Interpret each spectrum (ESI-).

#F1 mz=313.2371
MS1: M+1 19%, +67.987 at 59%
* (313.2369,10000) [C18H33O4- (precursor)]
* (59.0136,626) [C2H3O2-]
* (295.2269,469) [C18H31O3- (loss of H2O)]
* (201.1127,338) [C10H17O4- (loss of C8H16)]
* (171.1021,288) [C9H15O3- (loss of C9H18O)]
* (75.0085,161) [C2H3O3-]
* (183.1389,145) [C11H19O2- (loss of C7H14O2)]
* (157.0869,134) [C8H13O3- (loss of C10H20O)]
* (277.2154,121) [C18H29O2- (loss of 2 H2O)]
* (285.0389,103)
* (299.0181,100)
* (267.2318,93) [C17H31O2- (loss of CH2O2)]
* (270.0164,92)
* (294.2144,91)
Annotation: Composition C18H33O4-; not identified further. Retention time: 4.5 min. Collision energy 30.

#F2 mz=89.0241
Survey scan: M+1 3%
* (89.0241,10000) [C3H5O3- (precursor)]
* (43.0188,1837) [C2H3O- (loss of CH2O2)]
* (41.0032,188) [C2HO- (loss of CH4O2)]
* (60.9929,89) [CHO3- (loss of C2H4)]
* (71.0137,78) [C3H3O2- (loss of H2O)]
Annotation: Composition C3H5O3-; not identified further. Retention time: 4.5 min. Collision energy 30.

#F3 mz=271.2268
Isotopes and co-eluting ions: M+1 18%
* (271.2267,10000) [C16H31O3- (precursor)]
* (225.2216,2671) [C15H29O- (loss of CH2O2)]
* (115.0761,452) [C6H11O2- (loss of C10H20O)]
* (226.2249,269)
* (173.1178,173) [C9H17O3- (loss of C7H14)]
* (211.1334,162)
* (125.0967,144) [C8H13O- (loss of C8H18O2)]
* (139.1124,135) [C9H15O- (loss of C7H16O2)]
* (183.1020,126)
* (253.2165,113) [C16H29O2- (loss of H2O)]
Annotation: Composition C16H31O3-; not identified further. Likely class: Fatty Acyls. Retention time: 4.5 min. Collision energy 30.

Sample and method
Species: Medicago sativa (alfalfa silage)
Acquired on: Thermo Orbitrap Exploris 120
Study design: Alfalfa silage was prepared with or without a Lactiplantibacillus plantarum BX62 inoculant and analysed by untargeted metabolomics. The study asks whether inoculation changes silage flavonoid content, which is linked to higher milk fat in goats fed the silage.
Material: alfalfa silage
Method: negative mode
Treatment: no inoculation (water spray control)
This injection: chromatography: Reversed phase; Phenomenex Kinetex HILIC (50 x 2.1 mm, 2.6 μm); sample source: CK Silage
Data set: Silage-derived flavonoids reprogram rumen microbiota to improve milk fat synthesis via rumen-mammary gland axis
